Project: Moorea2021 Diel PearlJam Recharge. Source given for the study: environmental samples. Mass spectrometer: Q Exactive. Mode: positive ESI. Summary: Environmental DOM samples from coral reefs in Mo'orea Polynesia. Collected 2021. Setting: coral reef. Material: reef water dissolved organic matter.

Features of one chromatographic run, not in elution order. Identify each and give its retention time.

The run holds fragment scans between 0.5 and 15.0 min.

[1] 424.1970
{"data": {"83.0493": 1.9, "101.0598": 1.7, "111.0441": [5.0, "C6H7O2+"], "129.0549": 2.8, "149.0234": [13.0, "C8H5O3+"], "155.0703": [7.1, "C8H11O3+"], "173.0809": [4.9, "C8H13O4+"], "179.1069": 3.0, "193.0496": [100.0, "C10H9O4+"], "217.0866": [4.6, "C13H13O3+"], "235.0968": 1.7, "261.1124": [11.1, "C15H17O4+"], "279.1229": [21.1, "C15H19O5+"], "407.1704": [87.3, "C21H27O8+ loss of NH3"]}}
Ion C21H30NO8+, likely [M+NH4]+ of C21H26O8; structure open. (p = 0.97). tR 10.1 min.
Candidates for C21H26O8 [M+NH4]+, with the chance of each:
  0.13 CC1(C)COC(=O)CCCCC(=O)OCCOC(=O)c2ccccc2C(=O)OC1
  0.12 CC1(C)COC(=O)CCCCC(=O)OCCOC(=O)c2ccc(cc2)C(=O)OC1 (in silico)
  0.75 none of these

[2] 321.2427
{"data": {"93.0699": [33.2, "C7H9+"], "95.0856": [40.7, "C7H11+"], "107.0856": [47.9, "C8H11+"], "109.1013": [63.1, "C8H13+"], "121.1014": [50.9, "C9H13+"], "123.0806": [33.1, "C8H11O+"], "123.1169": [41.4, "C9H15+"], "149.1327": [93.1, "C11H17+"], "175.1482": [30.8, "C13H19+"], "221.1537": [51.9, "C14H21O2+"], "257.2267": [28.2, "C19H29+ loss of CH2O2 + H2O"], "285.2210": [53.0, "C20H29O+ loss of 2 H2O"], "303.2316": [100.0, "C20H31O2+ loss of H2O"], "321.2380": 48.4}}
Ion C20H33O3+, likely [M+H]+ of C20H32O3; structure open. (p = 0.83). tR 10.3 min.

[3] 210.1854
{"data": {"83.0857": [14.3, "C6H11+"], "87.0441": 0.7, "100.1123": 0.9, "105.0338": 1.1, "106.0371": 1.7, "110.0965": 0.7, "128.1071": [62.6, "C7H14NO+ loss of C6H10"], "139.1231": 6.7, "146.0299": 1.2, "150.0643": 0.7, "167.1545": 4.5, "168.0772": 1.4, "172.1125": 1.5, "210.1854": [100.0, "C13H24NO+ precursor"]}}
Ion C13H24NO+, likely [M+H]+ of C13H23NO; structure open. (p = 0.91). tR 9.9 min.

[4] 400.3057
{"data": {"83.0858": [17.8, "C6H11+"], "98.9840": 12.8, "101.0963": [13.0, "C6H13O+"], "121.0647": [11.3, "C8H9O+"], "143.0106": 10.2, "143.1069": [25.1, "C8H15O2+"], "173.1174": [21.7, "C9H17O3+"], "199.0733": 52.3, "200.0764": 27.3, "229.1802": [100.0, "C13H25O3+"], "271.1543": [23.5, "C14H23O5+"], "299.1621": 10.1, "300.1656": 21.7, "311.2953": [36.1, "C20H39O2+ loss of C2H3NO3"]}}
Ion C22H42NO5+, likely [M+NH4]+ of C22H38O5; structure open. (p = 0.94). tR 10.5 min.
Candidates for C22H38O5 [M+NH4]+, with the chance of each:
  0.11 Triton X-45(n=4), CC(C)(C)CC(C)(C)c1ccc(OCCOCCOCCOCCO)cc1
  0.89 none of these

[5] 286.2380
{"data": {"81.0702": [10.4, "C6H9+"], "83.0858": [12.1, "C6H11+"], "93.0700": [28.3, "C7H9+"], "95.0857": [12.2, "C7H11+"], "107.0856": [12.4, "C8H11+"], "109.1013": [12.5, "C8H13+"], "133.1013": [38.6, "C10H13+"], "135.1168": [9.8, "C10H15+"], "151.1120": [29.7, "C10H15O+"], "169.1226": [15.7, "C10H17O2+"], "191.1795": [13.8, "C14H23+ loss of C2H9NO3"], "208.2061": [16.1, "C14H26N+ loss of C2H6O3"], "251.2013": [14.5, "C16H27O2+ loss of H2O + NH3"], "254.2117": [100.0, "C15H28NO2+ loss of CH4O"]}}
Composition C16H32NO3+; not identified further. (p = 1.00). tR 10.0 min.

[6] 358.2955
{"data": {"75.0444": [22.4, "C3H7O2+"], "95.0858": [12.1, "C7H11+"], "109.1013": [68.7, "C8H13+"], "137.0964": [9.2, "C9H13O+"], "139.1117": [14.4, "C9H15O+"], "154.1228": [60.6, "C9H16NO+"], "155.1068": [57.2, "C9H15O2+"], "156.1386": [26.9, "C9H18NO+"], "172.1334": [100.0, "C9H18NO2+"], "173.1174": [82.7, "C9H17O3+"], "174.1493": [10.4, "C9H20NO2+"], "229.1449": 11.4, "246.1705": [9.3, "C12H24NO4+"], "340.3564": 9.1}}
Composition C20H40NO4+; not identified further. (p = 0.93). tR 10.6 min.

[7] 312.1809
{"data": {"89.0597": [14.6, "C4H9O2+"], "95.0491": 1.9, "101.0961": 2.1, "105.0334": [74.4, "C7H5O+"], "145.1223": [5.3, "C8H17O2+"], "149.0597": [100.0, "C9H9O2+"], "177.0545": 29.1, "239.0913": [8.3, "C12H15O5+ loss of C4H11N"], "295.1539": 3.9}}
Composition C16H26NO5+; not identified further. (p = 1.00). tR 10.1 min.

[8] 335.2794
{"data": {"81.0700": 2.6, "83.0857": [4.6, "C6H11+"], "85.1014": [19.6, "C6H13+"], "89.0598": 100.0, "95.0857": 2.9, "97.1014": 2.3, "107.0704": [5.2, "C4H11O3+"], "109.1012": 2.0, "133.0860": 37.2, "151.0967": [6.5, "C6H15O4+"], "177.1124": 7.5, "195.1227": [21.6, "C8H19O5+"], "229.2167": 1.9, "335.2803": [6.1, "C18H39O5+ precursor"]}}
Ion C18H39O5+, likely [M+H]+ of C18H38O5; structure open. (p = 0.99). tR 10.4 min.
Candidates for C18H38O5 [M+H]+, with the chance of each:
  0.30 2-[2-[2-(2-decoxyethoxy)ethoxy]ethoxy]ethanol, CCCCCCCCCCOCCOCCOCCOCCO
  0.07 2-[2-[2-[2-(3-methylnonoxy)ethoxy]ethoxy]ethoxy]ethanol, CCCCCCC(C)CCOCCOCCOCCOCCO
  0.06 2-[2-[2-[2-(8-methylnonoxy)ethoxy]ethoxy]ethoxy]ethanol, CC(C)CCCCCCCOCCOCCOCCOCCO
  0.03 2-[2-[2-[2-(7-methylnonoxy)ethoxy]ethoxy]ethoxy]ethanol, CCC(C)CCCCCCOCCOCCOCCOCCO
  0.54 none of these

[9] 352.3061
{"data": {"80.9480": 1.1, "83.0858": 1.3, "85.1014": [15.8, "C6H13+"], "87.0442": 1.2, "89.0599": 93.4, "107.0704": [7.0, "C4H11O3+"], "133.0860": 52.1, "151.0966": [9.3, "C6H15O4+"], "177.1123": 10.5, "195.1229": [100.0, "C8H19O5+"], "335.2797": [20.4, "C18H39O5+ loss of NH3"]}}
Ion C18H42NO5+, likely [M+NH4]+ of C18H38O5; structure open. (p = 0.99). tR 10.4 min.
Candidates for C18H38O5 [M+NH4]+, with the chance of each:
  0.37 2-[2-[2-(2-decoxyethoxy)ethoxy]ethoxy]ethanol, CCCCCCCCCCOCCOCCOCCOCCO
  0.05 2-[2-[2-[2-(8-methylnonoxy)ethoxy]ethoxy]ethoxy]ethanol, CC(C)CCCCCCCOCCOCCOCCOCCO
  0.58 none of these

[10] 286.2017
{"data": {"95.0857": [100.0, "C7H11+"], "109.1013": [15.8, "C8H13+"], "139.0755": [16.4, "C8H11O2+"], "141.0911": [49.2, "C8H13O2+"], "149.1328": [13.3, "C11H17+"], "158.1177": [70.4, "C8H16NO2+"], "159.1016": [76.6, "C8H15O3+"], "195.1381": [89.1, "C12H19O2+ loss of C3H9NO2"], "237.1277": 32.2, "237.1490": [15.2, "C14H21O3+ loss of CH7NO"], "241.2362": 11.9, "251.2019": 29.2, "268.3002": 15.9, "269.1753": [91.1, "C15H25O4+ loss of NH3"]}}
Composition C15H28NO4+; not identified further. (p = 1.00). tR 9.9 min.

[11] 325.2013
{"data": {"83.0856": 2.5, "111.0441": [4.0, "C6H7O2+"], "115.0392": 2.4, "131.1068": [10.8, "C7H15O2+"], "153.0550": [6.4, "C8H9O3+"], "181.0494": [4.7, "C9H9O4+"], "191.1070": [4.4, "C12H15O2+"], "209.1174": [94.2, "C12H17O3+"], "213.0893": 6.4, "237.1123": [100.0, "C13H17O4+ loss of C5H12O"], "251.1273": 2.1, "269.1385": [23.3, "C14H21O5+ loss of C4H8"], "293.1750": [9.9, "C17H25O4+ loss of CH4O"], "325.1976": [3.8, "C18H29O5+ precursor"]}}
Ion C18H29O5+, likely [M+H]+ of C18H28O5; structure open. (p = 0.90). tR 10.2 min.

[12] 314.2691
{"data": {"81.0701": [17.4, "C6H9+"], "95.0856": [12.6, "C7H11+"], "97.0648": [9.6, "C6H9O+"], "97.1013": [14.5, "C7H13+"], "109.1013": [23.8, "C8H13+"], "121.1014": [21.7, "C9H13+"], "139.1118": [63.7, "C9H15O+"], "155.1068": [16.4, "C9H15O2+"], "156.1385": [100.0, "C9H18NO+"], "172.1333": [31.8, "C9H18NO2+"], "173.1175": [28.0, "C9H17O3+"], "174.1490": [66.0, "C9H20NO2+"], "236.1073": 35.7, "279.2320": [20.9, "C18H31O2+ loss of H2O + NH3"]}}
Composition C18H36NO3+; not identified further. (p = 1.00). tR 10.3 min.

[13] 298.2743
{"data": {"81.0701": [100.0, "C6H9+"], "83.0858": [75.5, "C6H11+"], "95.0856": [66.4, "C7H11+"], "97.1013": [78.0, "C7H13+"], "107.0856": [31.8, "C8H11+"], "109.1014": [55.7, "C8H13+"], "111.1169": [46.0, "C8H15+"], "123.1170": [61.6, "C9H15+"], "133.1013": [33.5, "C10H13+"], "141.1274": [85.0, "C9H17O+"], "245.2266": [65.0, "C18H29+ loss of 2 H2O + NH3"], "263.2373": [69.3, "C18H31O+ loss of H2O + NH3"], "281.2479": [29.3, "C18H33O2+ loss of NH3"], "298.2756": [79.7, "C18H36NO2+ precursor"]}}
Composition C18H36NO2+; not identified further. Class: Fatty Acyls. (p = 1.00). tR 10.5 min.

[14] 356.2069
{"data": {"87.0441": [5.6, "C4H7O2+"], "99.0805": 3.3, "105.0336": [70.4, "C7H5O+"], "121.1014": 2.8, "131.1068": [67.8, "C7H15O2+"], "134.0814": 8.4, "163.0757": [5.7, "C10H11O2+"], "163.1120": 3.2, "177.1276": [6.8, "C12H17O+"], "189.1488": [10.5, "C10H21O3+"], "191.0704": [100.0, "C11H11O3+"], "279.1599": [6.9, "C16H23O4+ loss of C2H7NO2"], "311.2036": 6.1, "339.1815": [4.2, "C18H27O6+ loss of NH3"]}}
Ion C18H30NO6+, likely [M+NH4]+ of C18H26O6; structure open. (p = 0.85). tR 9.9 min.

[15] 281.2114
{"data": {"81.0702": 3.1, "83.0857": 2.8, "93.0700": [8.3, "C7H9+"], "95.0857": 3.6, "107.0856": [10.4, "C8H11+"], "109.0649": [7.0, "C7H9O+"], "109.1013": 3.1, "117.0699": 3.5, "121.1013": 3.6, "135.0805": [6.7, "C9H11O+"], "137.0962": 4.0, "139.0755": [44.0, "C8H11O2+"], "153.0912": [100.0, "C9H13O2+"], "181.1225": [20.4, "C11H17O2+"]}}
Composition C17H29O3+; not identified further. (p = 1.00). tR 10.5 min.

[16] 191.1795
{"data": {"79.0547": [5.4, "C6H7+"], "83.0858": [13.8, "C6H11+"], "91.0544": [10.2, "C7H7+"], "93.0700": [21.4, "C7H9+ loss of C7H14"], "95.0857": [4.8, "C7H11+ loss of C7H12"], "105.0700": [9.2, "C8H9+ loss of C6H14"], "107.0856": [42.7, "C8H11+ loss of C6H12"], "119.0857": [23.0, "C9H11+ loss of C5H12"], "121.1012": [28.4, "C9H13+ loss of C5H10"], "133.1014": [6.2, "C10H13+ loss of C4H10"], "135.1169": [100.0, "C10H15+ loss of C4H8"], "137.0963": 4.3, "149.1329": [10.4, "C11H17+ loss of C3H6"], "191.1796": [19.2, "C14H23+ precursor"]}}
Composition C14H23+; not identified further. (p = 1.00). tR 9.8 min.

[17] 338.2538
{"data": {"87.0443": [15.3, "C4H7O2+"], "89.0599": [100.0, "C4H9O2+"], "101.0963": [6.5, "C6H13O+"], "103.0390": [13.4, "C4H7O3+"], "103.0756": [10.1, "C5H11O2+"], "105.0336": [8.6, "C7H5O+"], "113.0595": [5.9, "C6H9O2+"], "131.1068": [10.1, "C7H15O2+"], "145.1225": [78.0, "C8H17O2+"], "191.0707": 7.5, "203.1280": 11.8, "251.1431": 4.6, "257.1900": 6.5, "293.2109": 4.9}}
Ion C16H36NO6+, likely [M+NH4]+ of C16H32O6; structure open. (p = 0.97). tR 9.9 min.
Candidates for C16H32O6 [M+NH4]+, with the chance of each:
  0.46 2-(2-butoxyethoxy)ethyl 2-(2-butoxyethoxy)acetate, CCCCOCCOCCOC(=O)COCCOCCCC
  0.54 none of these

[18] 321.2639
{"data": {"81.0700": [11.5, "C6H9+"], "85.0650": [10.7, "C5H9O+"], "85.1014": [17.9, "C6H13+"], "89.0598": 100.0, "95.0857": [15.2, "C7H11+"], "107.0857": [9.1, "C8H11+"], "109.1011": [15.5, "C8H13+"], "121.1011": [12.0, "C9H13+"], "123.0805": [10.4, "C8H11O+"], "133.0862": 37.2, "195.1223": [29.7, "C8H19O5+"], "219.1382": 50.0, "303.2268": 19.3, "321.2645": [11.5, "C17H37O5+ precursor"]}}
Ion C17H37O5+, likely [M+H]+ of C17H36O5; structure open. Class: Organooxygen compounds. (p = 0.96). tR 10.1 min.
Candidates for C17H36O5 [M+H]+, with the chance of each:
  0.19 2-[2-[2-(2-nonoxyethoxy)ethoxy]ethoxy]ethanol, CCCCCCCCCOCCOCCOCCOCCO
  0.81 none of these

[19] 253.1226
{"data": {"95.0858": [6.5, "C7H11+"], "107.0857": [7.6, "C8H11+"], "109.1011": 6.0, "119.0857": [5.2, "C9H11+"], "135.1171": 5.8, "137.0960": [5.9, "C9H13O+"], "139.0755": [6.4, "C8H11O2+"], "153.0913": [13.9, "C9H13O2+"], "175.0755": [73.8, "C11H11O2+ loss of C6H6"], "193.1013": [23.1, "C15H13+ loss of C2H4O2"], "207.0808": [8.4, "C15H11O+ loss of C2H6O"], "207.1174": [11.8, "C16H15+ loss of CH2O2"], "235.1120": [100.0, "C17H15O+ loss of H2O"], "253.1223": [81.3, "C17H17O2+ precursor"]}}
Composition C17H17O2+; not identified further. (p = 1.00). tR 9.9 min.

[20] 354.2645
{"data": {"81.0701": [36.4, "C6H9+"], "95.0854": [12.4, "C7H11+"], "117.0548": [32.2, "C5H9O3+"], "139.0156": 30.1, "147.1168": [10.7, "C11H15+"], "149.0591": [22.2, "C9H9O2+"], "151.1116": [12.4, "C10H15O+"], "197.0569": 20.9, "215.1548": 13.2, "243.1231": 47.3, "255.2099": [24.3, "C19H27+ loss of CH9NO4"], "273.2217": [100.0, "C19H29O+ loss of CH7NO3"], "301.2159": [12.7, "C20H29O2+ loss of 2 H2O + NH3"], "319.2255": 22.4}}
Ion C20H36NO4+, likely [M+NH4]+ of C20H32O4; structure open. (p = 0.96). tR 9.9 min.

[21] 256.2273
{"data": {"81.0702": [62.8, "C6H9+"], "83.0858": [48.6, "C6H11+"], "95.0857": [100.0, "C7H11+"], "97.1013": [71.5, "C7H13+"], "109.1014": [48.4, "C8H13+"], "111.1169": [27.9, "C8H15+"], "121.1012": [42.3, "C9H13+"], "123.1169": [32.9, "C9H15+"], "133.1013": [27.1, "C10H13+"], "139.1119": [18.9, "C9H15O+"], "147.1169": 25.7, "203.1797": [73.8, "C15H23+ loss of 2 H2O + NH3"], "221.1902": [43.6, "C15H25O+ loss of H2O + NH3"], "256.2278": [37.7, "C15H30NO2+ precursor"]}}
Composition C15H30NO2+; not identified further. (p = 0.99). tR 10.2 min.

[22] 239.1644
{"data": {"81.0700": [13.3, "C6H9+"], "95.0493": [71.9, "C6H7O+"], "95.0857": [15.6, "C7H11+"], "105.0336": [49.4, "C7H5O+"], "107.0855": [14.1, "C8H11+"], "109.1014": [17.2, "C8H13+"], "113.0597": [100.0, "C6H9O2+"], "119.0855": [18.7, "C9H11+"], "121.1011": [37.0, "C9H13+"], "123.0805": [18.8, "C8H11O+"], "161.1326": [13.5, "C12H17+ loss of C2H6O3"], "163.0753": 42.5, "179.0854": 12.7, "221.1538": [20.9, "C14H21O2+ loss of H2O"]}}
Composition C14H23O3+; not identified further. (p = 1.00). tR 10.3 min.

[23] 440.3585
{"data": {"83.0858": 2.2, "85.1014": [17.2, "C6H13+"], "87.0441": 2.2, "89.0598": [100.0, "C4H9O2+"], "99.1169": 1.6, "107.0705": 1.7, "133.0860": [60.0, "C6H13O3+"], "177.1123": [15.9, "C8H17O4+"], "195.1227": 3.6, "229.2163": 2.8, "239.1492": 3.9, "273.2423": 2.2, "283.1753": [32.5, "C12H27O7+"], "423.3320": [13.3, "C22H47O7+ loss of NH3"]}}
Ion C22H50NO7+, likely [M+NH4]+ of C22H46O7; structure open. Class: Organooxygen compounds. (p = 0.99). tR 10.4 min.
Candidates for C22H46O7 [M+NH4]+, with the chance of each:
  0.45 CCCCCCCCCCOCCOCCOCCOCCOCCOCCO
  0.06 CC(C)CCCCCCCOCCOCCOCCOCCOCCOCCO
  0.49 none of these

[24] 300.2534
{"data": {"81.0701": [9.4, "C6H9+"], "97.1013": [9.3, "C7H13+"], "109.1013": [47.4, "C8H13+"], "111.1169": [11.0, "C8H15+"], "121.1012": [13.6, "C9H13+"], "127.1118": [92.0, "C8H15O+"], "139.1118": [46.3, "C9H15O+"], "155.1068": [24.8, "C9H15O2+"], "156.1384": [100.0, "C9H18NO+"], "172.1333": [44.2, "C9H18NO2+"], "173.1173": [38.7, "C9H17O3+"], "174.1490": [13.7, "C9H20NO2+"], "283.2269": [25.1, "C17H31O3+ loss of NH3"], "300.2529": [20.5, "C17H34NO3+ precursor"]}}
Composition C17H34NO3+; not identified further. (p = 0.99). tR 10.1 min.

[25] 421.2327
{"data": {"80.9481": 1.4, "83.0855": [1.2, "C6H11+"], "90.9766": 1.2, "95.0852": 1.1, "107.0854": [1.5, "C8H11+"], "109.1012": [1.2, "C8H13+"], "141.0883": [1.5, "C6H14NaO2+"], "145.1011": 1.1, "146.9818": [29.0, "C2H5NaO4P+"], "156.1022": 1.6, "203.0446": [5.1, "C6H13NaO4P+"], "221.0553": [9.2, "C6H15NaO5P+"], "321.1441": [24.9, "C12H27NaO6P+"], "421.2322": [100.0, "C18H39NaO7P+ precursor"]}}
Ion C18H39NaO7P+, likely [M+Na]+ of C18H39O7P; structure open. (p = 0.97). tR 10.5 min.
Candidates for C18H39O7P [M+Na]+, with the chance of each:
  0.17 Tri(butoxyethyl)phosphate, CCCCOCCOP(=O)(OCCOCCCC)OCCOCCCC
  0.83 none of these

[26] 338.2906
{"data": {"85.1013": [15.4, "C6H13+"], "89.0598": 100.0, "95.0857": 2.0, "107.0703": [6.5, "C4H11O3+"], "107.0855": 2.6, "109.1014": 1.9, "133.0860": 46.6, "151.0965": [7.9, "C6H15O4+"], "177.1123": 11.4, "195.1229": [61.9, "C8H19O5+"], "215.2010": 5.1, "293.1931": 2.9, "303.2330": 2.6, "321.2642": [52.7, "C17H37O5+ loss of NH3"]}}
Ion C17H40NO5+, likely [M+NH4]+ of C17H36O5; structure open. Class: Organooxygen compounds. (p = 0.99). tR 10.1 min.
Candidates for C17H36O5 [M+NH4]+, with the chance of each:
  0.34 2-[2-[2-(2-nonoxyethoxy)ethoxy]ethoxy]ethanol, CCCCCCCCCOCCOCCOCCOCCO
  0.06 2-[2-[2-[2-(7-methyloctoxy)ethoxy]ethoxy]ethoxy]ethanol, CC(C)CCCCCCOCCOCCOCCOCCO
  0.60 none of these

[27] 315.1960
{"data": {"81.0701": [27.8, "C6H9+"], "83.0859": [12.7, "C6H11+"], "89.0599": 12.5, "93.0700": [15.2, "C7H9+"], "95.0857": [28.4, "C7H11+"], "109.1011": [17.1, "C8H13+"], "121.1013": [22.0, "C9H13+"], "123.1171": [13.5, "C9H15+"], "135.1170": [11.4, "C10H15+"], "180.0740": 14.4, "187.1115": [12.4, "C13H15O+"], "297.1853": [12.6, "C20H25O2+ loss of H2O"], "297.2245": 19.3, "315.1942": [100.0, "C20H27O3+ precursor"]}}
Composition C20H27O3+; not identified further. (p = 0.99). tR 9.9 min.

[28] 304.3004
{"data": {"90.9769": 1.9, "91.0543": [35.3, "C7H7+"], "95.0858": 1.0, "109.0651": 0.7, "109.1014": 1.0, "113.0598": 4.3, "121.1008": 0.8, "212.2373": [18.6, "C14H30N+ loss of C7H8"], "227.1439": 1.4, "269.1541": 0.8, "286.1867": 1.6, "287.1659": 1.7, "287.1997": 0.9, "304.3001": [100.0, "C21H38N+ precursor"]}}
[M]+ of C21H38N: Benzododecinium, CCCCCCCCCCCC[N+](C)(C)Cc1ccccc1, or an isomer much like it. (p = 0.95). tR 9.9 min.
Candidates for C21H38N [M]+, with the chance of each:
  0.95 Benzododecinium, CCCCCCCCCCCC[N+](C)(C)Cc1ccccc1
  0.05 none of these

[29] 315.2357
{"data": {"81.0701": [17.3, "C6H9+"], "93.0700": [7.0, "C7H9+"], "95.0856": [21.1, "C7H11+"], "101.0419": [7.1, "C5H9S+"], "107.0857": [9.1, "C8H11+"], "109.1013": [16.7, "C8H13+"], "115.0579": [11.9, "C6H11S+"], "121.1013": [7.3, "C9H13+"], "123.1169": [9.4, "C9H15+"], "135.1171": [7.6, "C10H15+"], "143.0892": [9.3, "C8H15S+"], "143.1063": [6.5, "C8H15O2+"], "297.2248": [18.8, "C18H33OS+ loss of H2O"], "315.2352": [100.0, "C18H35O2S+ precursor"]}}
Formula only (level 4): ion C18H35O2S+; adduct uncertain. tR 9.9 min.

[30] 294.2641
{"data": {"85.1014": [18.7, "C6H13+"], "87.0443": 1.7, "89.0598": 100.0, "107.0704": [6.2, "C4H11O3+"], "127.1480": 1.3, "133.0860": 29.6, "151.0966": [98.2, "C6H15O4+"], "171.1743": 1.2, "215.2008": 3.1, "249.1851": 1.3, "252.1462": 1.3, "277.2378": [29.1, "C15H33O4+ loss of NH3"]}}
Ion C15H36NO4+, likely [M+NH4]+ of C15H32O4; structure open. (p = 0.99). tR 10.1 min.
Candidates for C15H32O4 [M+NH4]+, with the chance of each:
  0.45 2-[2-(2-nonoxyethoxy)ethoxy]ethanol, CCCCCCCCCOCCOCCOCCO
  0.04 2-[2-[2-(7-methyloctoxy)ethoxy]ethoxy]ethanol, CC(C)CCCCCCOCCOCCOCCO
  0.51 none of these

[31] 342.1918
{"data": {"87.0442": 3.8, "97.0649": 1.0, "103.0390": 2.9, "105.0336": [10.7, "C7H5O+"], "149.0599": [100.0, "C9H9O2+"], "159.1018": [26.0, "C8H15O3+"], "325.1835": 1.1}}
Ion C17H28NO6+, likely [M+NH4]+ of C17H24O6; structure open. (p = 0.97). tR 9.9 min.

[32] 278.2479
{"data": {"81.0701": [100.0, "C6H9+"], "93.0700": [32.6, "C7H9+"], "95.0857": [85.1, "C7H11+"], "107.0857": [27.5, "C8H11+"], "109.1012": [58.8, "C8H13+"], "121.1012": [35.6, "C9H13+"], "123.1169": [29.7, "C9H15+"], "135.1170": [30.8, "C10H15+"], "149.1330": [29.4, "C11H17+"], "163.1482": [26.9, "C12H19+"], "173.1327": 21.7, "243.2109": [56.3, "C18H27+ loss of H2O + NH3"], "261.2214": [87.9, "C18H29O+ loss of NH3"], "278.2479": [34.3, "C18H32NO+ precursor"]}}
Composition C18H32NO+; not identified further. (p = 0.96). tR 10.4 min.
